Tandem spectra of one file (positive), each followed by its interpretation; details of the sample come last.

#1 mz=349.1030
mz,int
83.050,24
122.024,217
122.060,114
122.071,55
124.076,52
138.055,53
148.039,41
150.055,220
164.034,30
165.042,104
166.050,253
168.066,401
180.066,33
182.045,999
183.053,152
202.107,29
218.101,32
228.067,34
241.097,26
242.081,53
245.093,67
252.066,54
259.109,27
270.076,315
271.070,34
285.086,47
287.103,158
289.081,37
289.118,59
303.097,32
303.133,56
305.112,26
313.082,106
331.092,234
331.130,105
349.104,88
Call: C16H17N2O7+; most likely C16H16N2O7 as [M+H]+. No structure assigned. RT = 1.9 min.
Peak formulas, by exact mass: m/z 122.024 C6H4NO2+; m/z 122.060 C7H8NO+; m/z 124.076 C7H10NO+; m/z 138.055 C7H8NO2+; m/z 148.039 C8H6NO2+; m/z 150.055 C8H8NO2+; m/z 165.042 C8H7NO3+•; m/z 166.050 C8H8NO3+; m/z 168.066 C8H10NO3+; m/z 182.045 C8H8NO4+; m/z 183.053 C8H9NO4+•; m/z 242.081 C14H12NO3+; m/z 245.093 C13H13N2O3+; m/z 252.066 C15H10NO3+ (CH7NO4 lost); m/z 270.076 C15H12NO4+ (CH5NO3 lost); m/z 285.086 C15H13N2O4+ (CH2O2 + H2O lost); m/z 287.103 C15H15N2O4+ (CH2O3 lost); m/z 313.082 C16H13N2O5+ (2 H2O lost); m/z 331.092 C16H15N2O6+ (H2O lost); m/z 349.104 C16H17N2O7+ (precursor)

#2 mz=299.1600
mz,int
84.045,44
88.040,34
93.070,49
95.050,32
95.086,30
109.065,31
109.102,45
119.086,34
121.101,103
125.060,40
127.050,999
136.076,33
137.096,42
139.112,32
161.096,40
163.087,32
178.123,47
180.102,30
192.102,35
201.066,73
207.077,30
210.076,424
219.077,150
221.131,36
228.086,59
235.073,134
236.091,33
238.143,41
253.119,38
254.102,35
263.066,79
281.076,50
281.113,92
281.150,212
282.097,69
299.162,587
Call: Unassigned. RT = 2.0 min

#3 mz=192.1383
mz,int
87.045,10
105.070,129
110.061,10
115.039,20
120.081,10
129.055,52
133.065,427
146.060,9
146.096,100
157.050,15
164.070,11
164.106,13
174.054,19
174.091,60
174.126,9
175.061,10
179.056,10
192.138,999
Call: The ion is C12H18NO+. RT = 2.0 min.
Peak formulas, by exact mass: m/z 105.070 C8H9+ (C4H9NO lost); m/z 133.065 C9H9O+ (C3H9N lost); m/z 146.096 C10H12N+ (C2H6O lost); m/z 192.138 C12H18NO+ (precursor)
Chance of each structure for C12H18NO [M]+: trimethyl-[2-(4-methylphenyl)-2-oxoethyl]azanium, Cc1ccc(C(=O)C[N+](C)(C)C)cc1 (25%); something else (75%)

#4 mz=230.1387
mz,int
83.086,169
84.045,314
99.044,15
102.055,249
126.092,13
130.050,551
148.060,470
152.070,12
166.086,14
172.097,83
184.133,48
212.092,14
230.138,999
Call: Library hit: O=C(O)CCC(NC1CCCCC1)C(=O)O; C11H19NO4; [M+H]+. RT = 2.0 min.
Peak formulas, by exact mass: m/z 83.086 C6H11+ (*C1CCCCC1); m/z 84.045 C4H6NO+; m/z 102.055 C4H8NO2+; m/z 130.050 C5H8NO3+; m/z 148.060 C5H10NO4+ (*NC(CCC(=O)O)C(=O)O); m/z 184.133 C10H18NO2+ (CH2O2 lost); m/z 230.138 C11H20NO4+ (precursor)

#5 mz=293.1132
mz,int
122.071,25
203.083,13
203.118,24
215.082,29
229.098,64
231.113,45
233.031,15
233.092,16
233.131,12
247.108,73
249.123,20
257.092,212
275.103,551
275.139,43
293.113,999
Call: The ion is C14H17N2O5+. RT = 2.0 min.
Peak formulas, by exact mass: m/z 203.118 C12H15N2O+ (C2H2O4 lost); m/z 215.082 C12H11N2O2+ (C2H6O3 lost); m/z 229.098 C13H13N2O2+ (CH2O2 + H2O lost); m/z 231.113 C13H15N2O2+ (CH2O3 lost); m/z 247.108 C13H15N2O3+ (CH2O2 lost); m/z 257.092 C14H13N2O3+ (2 H2O lost); m/z 275.103 C14H15N2O4+ (H2O lost); m/z 293.113 C14H17N2O5+ (precursor)

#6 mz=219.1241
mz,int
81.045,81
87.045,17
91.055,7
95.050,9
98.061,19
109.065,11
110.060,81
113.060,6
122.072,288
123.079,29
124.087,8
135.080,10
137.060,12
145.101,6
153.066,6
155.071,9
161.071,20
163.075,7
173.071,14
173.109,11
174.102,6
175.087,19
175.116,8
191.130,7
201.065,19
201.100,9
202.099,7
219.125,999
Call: The ion is C11H15N4O+. Likely class: Diazines. RT = 2.0 min.
Peak formulas, by exact mass: m/z 81.045 C4H5N2+; m/z 98.061 C5H8NO+; m/z 110.060 C6H8NO+; m/z 122.072 C6H8N3+ (C5H7NO lost); m/z 161.071 C9H9N2O+ (C2H6N2 lost); m/z 173.071 C10H9N2O+ (CH6N2 lost); m/z 175.087 C10H11N2O+ (CH4N2 lost); m/z 219.125 C11H15N4O+ (precursor)

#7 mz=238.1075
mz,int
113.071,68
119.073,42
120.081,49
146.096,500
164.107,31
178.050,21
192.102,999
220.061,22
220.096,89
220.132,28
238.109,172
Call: C12H16NO4+; most likely C12H15NO4 as [M+H]+. No structure assigned. Likely class: Carboxylic acids and derivatives. RT = 2.0 min.
Peak formulas, by exact mass: m/z 120.081 C8H10N+; m/z 146.096 C10H12N+ (C2H4O4 lost); m/z 192.102 C11H14NO2+ (CH2O2 lost); m/z 220.096 C12H14NO3+ (H2O lost); m/z 238.109 C12H16NO4+ (precursor)
Chance of each structure for C12H15NO4 [M+H]+: 1-carboxyethylphenylalanine, CC(NC(Cc1ccccc1)C(=O)O)C(=O)O (30%); something else (70%)

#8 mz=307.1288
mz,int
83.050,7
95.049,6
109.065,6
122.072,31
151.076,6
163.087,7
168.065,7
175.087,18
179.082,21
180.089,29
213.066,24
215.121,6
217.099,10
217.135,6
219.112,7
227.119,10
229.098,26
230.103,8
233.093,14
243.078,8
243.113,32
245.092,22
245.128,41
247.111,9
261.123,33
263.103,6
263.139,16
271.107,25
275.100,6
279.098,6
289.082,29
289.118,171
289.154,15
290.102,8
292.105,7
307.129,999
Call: The ion is C15H19N2O5+. RT = 2.1 min.
Peak formulas, by exact mass: m/z 163.087 C9H11N2O+; m/z 168.065 C8H10NO3+; m/z 175.087 C10H11N2O+; m/z 179.082 C9H11N2O2+; m/z 180.089 C9H12N2O2+•; m/z 213.066 C12H9N2O2+ (C3H10O3 lost); m/z 219.112 C12H15N2O2+ (C3H4O3 lost); m/z 227.119 C14H15N2O+ (CH4O4 lost); m/z 229.098 C13H13N2O2+ (C2H6O3 lost); m/z 243.113 C14H15N2O2+ (CH2O2 + H2O lost); m/z 245.092 C13H13N2O3+ (C2H6O2 lost); m/z 245.128 C14H17N2O2+ (CH2O3 lost); m/z 261.123 C14H17N2O3+ (CH2O2 lost); m/z 263.139 C14H19N2O3+ (CO2 lost); m/z 271.107 C15H15N2O3+ (2 H2O lost); m/z 289.118 C15H17N2O4+ (H2O lost); m/z 290.102 C15H16NO5+ (NH3 lost); m/z 307.129 C15H19N2O5+ (precursor)

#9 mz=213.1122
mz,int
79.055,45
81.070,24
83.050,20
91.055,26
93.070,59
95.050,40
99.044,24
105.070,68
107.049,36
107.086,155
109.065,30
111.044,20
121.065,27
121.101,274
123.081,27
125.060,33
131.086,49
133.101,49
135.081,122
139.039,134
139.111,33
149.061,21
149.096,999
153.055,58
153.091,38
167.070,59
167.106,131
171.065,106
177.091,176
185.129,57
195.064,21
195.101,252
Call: C11H17O4+; most likely C11H16O4 as [M+H]+. No structure assigned. RT = 2.1 min.
Peak formulas, by exact mass: m/z 79.055 C6H7+; m/z 93.070 C7H9+; m/z 95.050 C6H7O+; m/z 105.070 C8H9+; m/z 107.086 C8H11+; m/z 131.086 C10H11+ (CH6O4 lost); m/z 139.039 C7H7O3+ (C4H10O lost); m/z 153.055 C8H9O3+ (C3H8O lost); m/z 167.070 C9H11O3+ (C2H6O lost); m/z 167.106 C10H15O2+ (CH2O2 lost); m/z 171.065 C8H11O4+ (C3H6 lost); m/z 177.091 C11H13O2+ (2 H2O lost); m/z 195.101 C11H15O3+ (H2O lost)

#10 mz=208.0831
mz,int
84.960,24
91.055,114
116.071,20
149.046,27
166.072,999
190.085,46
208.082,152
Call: C8H10N5O2+; most likely C8H9N5O2 as [M+H]+. No structure assigned. Likely class: Imidazopyrimidines. RT = 2.1 min.
Peak formulas, by exact mass: m/z 166.072 C6H8N5O+ (C2H2O lost); m/z 208.082 C8H10N5O2+ (precursor)
Chance of each structure for C8H9N5O2 [M+H]+: N-(9-methyl-6-oxo-1H-purin-2-yl)acetamide, CC(=O)Nc1nc2c(ncn2C)c(=O)[nH]1 (17%); something else (83%)

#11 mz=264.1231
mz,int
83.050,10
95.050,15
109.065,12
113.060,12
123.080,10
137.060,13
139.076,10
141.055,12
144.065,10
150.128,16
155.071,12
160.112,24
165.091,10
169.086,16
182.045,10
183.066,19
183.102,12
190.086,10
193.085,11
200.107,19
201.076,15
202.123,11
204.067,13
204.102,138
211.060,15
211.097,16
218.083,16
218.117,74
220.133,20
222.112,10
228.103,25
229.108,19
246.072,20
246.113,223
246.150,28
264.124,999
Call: The ion is C14H18NO4+. RT = 2.1 min.
Peak formulas, by exact mass: m/z 83.050 C5H7O+; m/z 95.050 C6H7O+; m/z 109.065 C7H9O+; m/z 113.060 C6H9O2+; m/z 137.060 C8H9O2+; m/z 139.076 C8H11O2+; m/z 141.055 C7H9O3+; m/z 144.065 C6H10NO3+; m/z 150.128 C10H16N+; m/z 155.071 C8H11O3+; m/z 160.112 C11H14N+; m/z 165.091 C10H13O2+ (C4H5NO2 lost); m/z 169.086 C9H13O3+ (C5H5NO lost); m/z 182.045 C8H8NO4+ (C6H10 lost); m/z 183.066 C9H11O4+ (C5H7N lost); m/z 183.102 C10H15O3+ (C4H3NO lost); m/z 190.086 C11H12NO2+ (C3H6O2 lost); m/z 193.085 C11H13O3+ (C3H5NO lost); m/z 200.107 C13H14NO+ (CH2O2 + H2O lost); m/z 202.123 C13H16NO+ (CH2O3 lost); m/z 204.102 C12H14NO2+ (C2H4O2 lost); m/z 211.097 C11H15O4+ (C3H3N lost); m/z 218.117 C13H16NO2+ (CH2O2 lost); m/z 220.133 C13H18NO2+ (CO2 lost); m/z 222.112 C12H16NO3+ (C2H2O lost); m/z 228.103 C14H14NO2+ (2 H2O lost); m/z 246.113 C14H16NO3+ (H2O lost); m/z 264.124 C14H18NO4+ (precursor)

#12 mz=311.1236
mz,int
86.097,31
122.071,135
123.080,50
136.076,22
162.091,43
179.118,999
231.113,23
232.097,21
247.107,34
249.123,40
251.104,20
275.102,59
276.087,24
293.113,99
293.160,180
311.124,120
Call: C14H19N2O6+; most likely C14H18N2O6 as [M+H]+. No structure assigned. RT = 2.1 min.
Peak formulas, by exact mass: m/z 162.091 C10H12NO+; m/z 179.118 C10H15N2O+; m/z 275.102 C14H15N2O4+ (2 H2O lost); m/z 293.113 C14H17N2O5+ (H2O lost); m/z 311.124 C14H19N2O6+ (precursor)

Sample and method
Source given for the study: Bacillariophyta
MS platform: Q Exactive
Preparation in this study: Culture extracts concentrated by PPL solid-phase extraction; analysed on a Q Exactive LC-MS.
Study design: The design appears to include several culture groups (coded 1, 2 and C) with blanks and a pooled QC.
Extract: PPL solid-phase extraction
Title: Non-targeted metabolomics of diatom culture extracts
